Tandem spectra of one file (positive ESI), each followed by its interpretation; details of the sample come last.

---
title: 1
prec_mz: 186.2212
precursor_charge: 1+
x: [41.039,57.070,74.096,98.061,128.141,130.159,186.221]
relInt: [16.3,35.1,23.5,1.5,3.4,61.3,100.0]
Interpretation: Peaks explained: 130.159 C8H20N+, 74.096 C4H12N+, 57.070 C4H9+. [M+H]+ of Tributylamine (C12H27N); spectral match. C(C)CCN(CCCC)CCCC. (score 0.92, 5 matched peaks).

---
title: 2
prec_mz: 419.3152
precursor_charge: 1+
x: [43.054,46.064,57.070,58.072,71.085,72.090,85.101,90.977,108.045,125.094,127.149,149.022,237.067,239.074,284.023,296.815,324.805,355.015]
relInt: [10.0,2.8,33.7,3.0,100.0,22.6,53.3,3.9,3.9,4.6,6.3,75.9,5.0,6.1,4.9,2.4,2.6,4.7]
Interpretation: Assigned ions: 149.022 C8H5O3+, 85.101 C6H13+, 71.085 C5H11+, 57.070 C4H9+, 43.054 C3H7+. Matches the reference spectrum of Bis(3,5,5-trimethylhexyl) phthalate. Formula C26H42O4, ion [M+H]+, structure CC(CCOC(=O)c1ccccc1C(=O)OCCC(C)CC(C)(C)C)CC(C)(C)C. Alternative with the same formula: Maxacalcitol (C=C1C(=CC=C2CCCC3(C)C2CCC3C(C)OCCC(C)(C)O)CC(O)CC1O). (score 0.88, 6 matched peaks).

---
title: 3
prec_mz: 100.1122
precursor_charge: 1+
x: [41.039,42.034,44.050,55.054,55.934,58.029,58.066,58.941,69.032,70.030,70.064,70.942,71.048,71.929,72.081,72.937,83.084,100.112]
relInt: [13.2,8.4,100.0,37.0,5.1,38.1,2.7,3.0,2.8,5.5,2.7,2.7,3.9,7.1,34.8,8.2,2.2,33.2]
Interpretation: C6H14N+; most likely C6H13N as [M+H]+. No structure assigned.
Structure candidates for C6H13N [M+H]+, most likely first: CC1CCCCN1, p=0.13; Cyclohexylamine, NC1CCCCC1, p=0.06; 2,5-dimethylpyrrolidine, CC1CCC(C)N1, p=0.03; none of these, p=0.78

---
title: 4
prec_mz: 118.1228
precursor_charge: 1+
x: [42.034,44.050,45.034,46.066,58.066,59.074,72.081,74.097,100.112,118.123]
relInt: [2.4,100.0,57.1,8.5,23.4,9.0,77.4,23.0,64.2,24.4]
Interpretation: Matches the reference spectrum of N,N-Diethylethanolamine. Formula C6H15NO, ion [M+H]+, structure N(CC)(CC)CCO. (Organic nitrogen compounds > Organonitrogen compounds). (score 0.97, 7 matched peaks).

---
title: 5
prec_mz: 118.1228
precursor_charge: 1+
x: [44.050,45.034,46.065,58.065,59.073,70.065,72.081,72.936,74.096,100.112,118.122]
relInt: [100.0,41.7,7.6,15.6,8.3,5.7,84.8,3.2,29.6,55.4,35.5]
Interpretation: [M+H]+, C6H15NO, CCN(CC)CCO, N,N-Diethylethanolamine [level 2] No standard was run, so an isomer is possible. (Organic nitrogen compounds > Organonitrogen compounds). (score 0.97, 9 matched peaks).

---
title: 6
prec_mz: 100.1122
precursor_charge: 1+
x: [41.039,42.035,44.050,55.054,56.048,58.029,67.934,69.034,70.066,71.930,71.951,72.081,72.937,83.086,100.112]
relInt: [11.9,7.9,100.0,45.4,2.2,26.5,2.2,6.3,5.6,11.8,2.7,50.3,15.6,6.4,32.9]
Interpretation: C6H14N+; most likely C6H13N as [M+H]+. No structure assigned.
Structure candidates for C6H13N [M+H]+, most likely first: CC1CCCCN1, p=0.13; Cyclohexylamine, NC1CCCCC1, p=0.06; 2,5-dimethylpyrrolidine, CC1CCC(C)N1, p=0.03; none of these, p=0.78

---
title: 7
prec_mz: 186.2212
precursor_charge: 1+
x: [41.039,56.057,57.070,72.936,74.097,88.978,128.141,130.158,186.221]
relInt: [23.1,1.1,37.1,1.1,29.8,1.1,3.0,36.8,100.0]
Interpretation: Assigned ions: 130.158 C8H20N+, 74.097 C4H12N+, 57.070 C4H9+, 41.039 C3H5+. Ion formula C12H28N+; adduct and structure open. Likely class: Organonitrogen compounds.

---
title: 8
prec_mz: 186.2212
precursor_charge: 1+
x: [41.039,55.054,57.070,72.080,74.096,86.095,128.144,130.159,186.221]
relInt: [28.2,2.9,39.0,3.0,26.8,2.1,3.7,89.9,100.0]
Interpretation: Peaks explained: 130.159 C8H20N+, 128.144 C8H18N+, 74.096 C4H12N+, 72.080 C4H10N+, 57.070 C4H9+. C12H27N, seen as [M+H]+. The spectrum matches Tributylamine, CCCCN(CCCC)CCCC (MSI level 2). A positional isomer or stereoisomer could give the same spectrum. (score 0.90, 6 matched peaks).

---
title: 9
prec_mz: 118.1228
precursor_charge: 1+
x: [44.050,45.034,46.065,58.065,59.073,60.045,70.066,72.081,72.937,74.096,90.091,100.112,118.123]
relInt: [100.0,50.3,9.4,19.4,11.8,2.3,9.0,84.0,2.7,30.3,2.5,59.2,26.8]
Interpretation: [M+H]+, C6H15NO, CCN(CC)CCO, N,N-Diethylethanolamine [level 2] Regioisomers cannot be ruled out by MS2. Compound class: Organic nitrogen compounds > Organonitrogen compounds. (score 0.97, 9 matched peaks).

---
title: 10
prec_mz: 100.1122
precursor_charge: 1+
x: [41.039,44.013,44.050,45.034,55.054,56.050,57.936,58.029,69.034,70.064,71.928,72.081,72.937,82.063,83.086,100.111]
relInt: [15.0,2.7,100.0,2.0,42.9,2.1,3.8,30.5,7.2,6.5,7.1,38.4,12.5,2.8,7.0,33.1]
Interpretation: C6H14N+; most likely C6H13N as [M+H]+. No structure assigned.
Structure candidates for C6H13N [M+H]+, most likely first: CC1CCCCN1, p=0.13; Cyclohexylamine, NC1CCCCC1, p=0.06; 2,5-dimethylpyrrolidine, CC1CCC(C)N1, p=0.03; none of these, p=0.78

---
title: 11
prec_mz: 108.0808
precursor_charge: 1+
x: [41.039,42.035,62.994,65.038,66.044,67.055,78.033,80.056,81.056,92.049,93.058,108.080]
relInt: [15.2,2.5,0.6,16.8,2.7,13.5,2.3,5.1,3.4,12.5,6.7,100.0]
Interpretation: Losses: C2H3N (acetonitrile) to 67.055. C7H9N, seen as [M+H]+. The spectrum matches 2,6-Dimethylpyridine, Cc1cccc(C)n1 (MSI level 2). Stereochemistry is not determined. (Organoheterocyclic compounds > Pyridines and derivatives). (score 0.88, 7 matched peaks).

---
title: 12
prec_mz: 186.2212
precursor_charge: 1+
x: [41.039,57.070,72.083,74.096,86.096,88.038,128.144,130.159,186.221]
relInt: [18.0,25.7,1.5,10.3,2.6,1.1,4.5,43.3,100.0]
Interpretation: Peaks explained: 130.159 C8H20N+, 86.096 C5H12N+, 74.096 C4H12N+, 57.070 C4H9+, 41.039 C3H5+. Ion formula C12H28N+; adduct and structure open. Likely class: Organonitrogen compounds.

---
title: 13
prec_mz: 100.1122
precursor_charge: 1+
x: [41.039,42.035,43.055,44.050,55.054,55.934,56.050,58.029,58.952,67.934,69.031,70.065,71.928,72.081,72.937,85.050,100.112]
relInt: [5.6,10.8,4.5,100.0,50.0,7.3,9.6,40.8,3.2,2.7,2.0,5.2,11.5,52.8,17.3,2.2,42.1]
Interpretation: C6H14N+; most likely C6H13N as [M+H]+. No structure assigned.
Structure candidates for C6H13N [M+H]+, most likely first: CC1CCCCN1, p=0.13; Cyclohexylamine, NC1CCCCC1, p=0.06; 2,5-dimethylpyrrolidine, CC1CCC(C)N1, p=0.03; none of these, p=0.78

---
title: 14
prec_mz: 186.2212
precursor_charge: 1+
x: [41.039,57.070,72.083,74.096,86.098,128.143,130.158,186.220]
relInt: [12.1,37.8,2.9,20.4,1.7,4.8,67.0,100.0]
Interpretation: Tributylamine, C12H27N, [M+H]+, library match (level 2). SMILES CCCCN(CCCC)CCCC. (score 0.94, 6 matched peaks).

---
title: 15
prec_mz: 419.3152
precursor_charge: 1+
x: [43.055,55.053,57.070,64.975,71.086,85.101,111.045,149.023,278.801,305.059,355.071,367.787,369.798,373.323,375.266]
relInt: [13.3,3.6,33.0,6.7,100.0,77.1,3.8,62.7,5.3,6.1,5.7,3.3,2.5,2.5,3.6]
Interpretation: Fragments: 149.023 C8H5O3+, 85.101 C6H13+, 71.086 C5H11+, 57.070 C4H9+. [M+H]+ of Bis(3,5,5-trimethylhexyl) phthalate (C26H42O4); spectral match. CC(CCOC(=O)c1ccccc1C(=O)OCCC(C)CC(C)(C)C)CC(C)(C)C Ambiguous: Maxacalcitol (C=C1C(=CC=C2CCCC3(C)C2CCC3C(C)OCCC(C)(C)O)CC(O)CC1O) fits too. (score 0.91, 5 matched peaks).

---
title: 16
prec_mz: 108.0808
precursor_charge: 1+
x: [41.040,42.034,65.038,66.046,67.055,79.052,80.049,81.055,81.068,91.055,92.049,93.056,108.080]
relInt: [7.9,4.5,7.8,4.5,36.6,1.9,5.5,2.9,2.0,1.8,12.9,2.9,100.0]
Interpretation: The precursor loses C2H4 (ethylene) to 80.049, C2H3N (acetonitrile) to 67.055. C7H9N, seen as [M+H]+. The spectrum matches 2,6-Dimethylpyridine, Cc1cccc(C)n1 (MSI level 2). A positional isomer or stereoisomer could give the same spectrum. (Pyridines and derivatives). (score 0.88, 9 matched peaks).

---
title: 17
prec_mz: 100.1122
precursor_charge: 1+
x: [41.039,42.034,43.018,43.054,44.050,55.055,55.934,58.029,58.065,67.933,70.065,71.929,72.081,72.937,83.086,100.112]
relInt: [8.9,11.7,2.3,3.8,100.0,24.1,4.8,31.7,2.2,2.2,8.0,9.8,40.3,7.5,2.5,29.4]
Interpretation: Main product ions: 72.081 C4H10N+, 55.055 C4H7+, 44.050 C2H6N+. C6H14N+; most likely C6H13N as [M+H]+. No structure assigned.
Structure candidates for C6H13N [M+H]+, most likely first: CC1CCCCN1, p=0.13; Cyclohexylamine, NC1CCCCC1, p=0.06; 2,5-dimethylpyrrolidine, CC1CCC(C)N1, p=0.03; none of these, p=0.78

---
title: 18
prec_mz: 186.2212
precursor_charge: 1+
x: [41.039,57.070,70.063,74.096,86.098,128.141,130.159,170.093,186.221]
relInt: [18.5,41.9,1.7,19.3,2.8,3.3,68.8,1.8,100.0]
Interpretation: Ion formula C12H28N+; adduct and structure open. Likely class: Organonitrogen compounds.

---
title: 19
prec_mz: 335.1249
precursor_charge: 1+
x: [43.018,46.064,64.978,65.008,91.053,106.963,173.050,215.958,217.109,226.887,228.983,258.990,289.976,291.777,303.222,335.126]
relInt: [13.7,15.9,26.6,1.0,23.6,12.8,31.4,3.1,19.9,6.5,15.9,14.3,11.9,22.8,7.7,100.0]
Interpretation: Unknown.

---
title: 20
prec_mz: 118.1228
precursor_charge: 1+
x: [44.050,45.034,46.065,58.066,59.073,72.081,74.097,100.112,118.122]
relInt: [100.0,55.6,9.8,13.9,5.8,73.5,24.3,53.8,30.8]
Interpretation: [M+H]+, C6H15NO, CCN(CC)CCO, N,N-Diethylethanolamine [level 2]. Class: Organonitrogen compounds. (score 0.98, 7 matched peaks).

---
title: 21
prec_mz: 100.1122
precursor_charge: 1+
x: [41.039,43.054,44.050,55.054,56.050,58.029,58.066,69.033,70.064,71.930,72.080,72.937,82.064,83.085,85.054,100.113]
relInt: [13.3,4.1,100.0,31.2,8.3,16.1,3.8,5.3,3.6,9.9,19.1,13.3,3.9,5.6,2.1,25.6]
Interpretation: Fragments: 72.080 C4H10N+, 55.054 C4H7+, 44.050 C2H6N+, 41.039 C3H5+. C6H14N+; most likely C6H13N as [M+H]+. No structure assigned.
Structure candidates for C6H13N [M+H]+, most likely first: CC1CCCCN1, p=0.13; Cyclohexylamine, NC1CCCCC1, p=0.06; 2,5-dimethylpyrrolidine, CC1CCC(C)N1, p=0.03; none of these, p=0.78

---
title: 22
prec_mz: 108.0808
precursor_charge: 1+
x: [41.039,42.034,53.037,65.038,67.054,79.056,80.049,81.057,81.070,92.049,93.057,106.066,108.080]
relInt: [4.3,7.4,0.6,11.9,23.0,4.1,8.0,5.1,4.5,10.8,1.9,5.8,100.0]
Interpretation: C7H9N, seen as [M+H]+. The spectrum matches 2,6-Dimethylpyridine, Cc1cccc(C)n1 (MSI level 2). The spectrum does not separate it from 3,5-Dimethylpyridine (Cc1cncc(C)c1). Belongs to Pyridines and derivatives. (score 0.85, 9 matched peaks).

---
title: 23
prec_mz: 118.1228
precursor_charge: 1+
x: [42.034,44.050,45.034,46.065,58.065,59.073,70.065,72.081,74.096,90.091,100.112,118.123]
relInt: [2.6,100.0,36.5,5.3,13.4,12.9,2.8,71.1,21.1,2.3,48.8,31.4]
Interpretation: Putatively N,N-Diethylethanolamine (C6H15NO, [M+H]+): C(C)N(CC)CCO A positional isomer or stereoisomer could give the same spectrum. Compound class: Organic nitrogen compounds / Organonitrogen compounds. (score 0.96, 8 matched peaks).

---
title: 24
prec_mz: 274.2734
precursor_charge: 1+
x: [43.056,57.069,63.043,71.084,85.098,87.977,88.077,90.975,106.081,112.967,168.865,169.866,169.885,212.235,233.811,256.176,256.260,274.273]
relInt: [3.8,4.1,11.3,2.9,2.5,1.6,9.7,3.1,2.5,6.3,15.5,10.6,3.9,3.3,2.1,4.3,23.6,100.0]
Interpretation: No annotation.

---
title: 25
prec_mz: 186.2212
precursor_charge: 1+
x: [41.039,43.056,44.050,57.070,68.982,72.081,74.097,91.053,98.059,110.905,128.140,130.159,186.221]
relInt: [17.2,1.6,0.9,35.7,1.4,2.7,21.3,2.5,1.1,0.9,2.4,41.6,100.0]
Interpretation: Peaks explained: 130.159 C8H20N+, 57.070 C4H9+. Ion formula C12H28N+; adduct and structure open. Likely class: Organonitrogen compounds.

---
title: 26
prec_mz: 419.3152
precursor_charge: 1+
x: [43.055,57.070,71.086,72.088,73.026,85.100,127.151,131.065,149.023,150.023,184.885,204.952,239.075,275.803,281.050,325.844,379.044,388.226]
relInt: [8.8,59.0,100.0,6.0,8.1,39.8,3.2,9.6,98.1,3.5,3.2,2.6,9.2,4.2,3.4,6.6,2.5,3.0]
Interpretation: Neutral formula C26H42O4 ([M+H]+); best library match Bis(3,5,5-trimethylhexyl) phthalate, SMILES CC(CCOC(=O)c1ccccc1C(=O)OCCC(C)CC(C)(C)C)CC(C)(C)C. Isomers are not excluded. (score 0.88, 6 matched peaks).

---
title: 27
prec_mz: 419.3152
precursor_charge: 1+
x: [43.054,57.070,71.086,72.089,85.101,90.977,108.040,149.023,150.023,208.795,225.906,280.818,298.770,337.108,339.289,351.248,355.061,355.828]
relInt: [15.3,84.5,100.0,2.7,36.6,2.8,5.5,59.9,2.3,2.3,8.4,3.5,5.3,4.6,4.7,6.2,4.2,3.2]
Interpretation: Main product ions: 71.086 C5H11+, 57.070 C4H9+. Bis(3,5,5-trimethylhexyl) phthalate, C26H42O4, [M+H]+, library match (level 2). SMILES CC(CCOC(=O)c1ccccc1C(=O)OCCC(C)CC(C)(C)C)CC(C)(C)C The isomer Diisononyl phthalate (CC(C)CCCCCCOC(=O)c1ccccc1C(=O)OCCCCCCC(C)C) fits about as well. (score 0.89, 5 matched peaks).

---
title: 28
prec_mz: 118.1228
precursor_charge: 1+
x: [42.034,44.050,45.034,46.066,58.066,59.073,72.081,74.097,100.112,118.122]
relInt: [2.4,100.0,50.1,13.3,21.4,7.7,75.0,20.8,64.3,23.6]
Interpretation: Putatively N,N-Diethylethanolamine (C6H15NO, [M+H]+): CCN(CC)CCO. Class: Organonitrogen compounds. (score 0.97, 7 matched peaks).

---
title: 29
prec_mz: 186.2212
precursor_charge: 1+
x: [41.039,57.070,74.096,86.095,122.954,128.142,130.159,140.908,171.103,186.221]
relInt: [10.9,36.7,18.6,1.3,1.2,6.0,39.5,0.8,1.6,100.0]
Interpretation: Level 2: Tributylamine | C12H27N | [M+H]+ | CCCCN(CCCC)CCCC Regioisomers cannot be ruled out by MS2. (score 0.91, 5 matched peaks).

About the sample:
Organism: Homo sapiens
Acquired on: 6545 Q-TOF LC/MS
Study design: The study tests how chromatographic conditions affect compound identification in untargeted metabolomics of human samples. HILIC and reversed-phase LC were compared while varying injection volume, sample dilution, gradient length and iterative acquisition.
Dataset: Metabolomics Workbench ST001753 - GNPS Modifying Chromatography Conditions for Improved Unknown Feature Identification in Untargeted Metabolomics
Keywords: GNPS
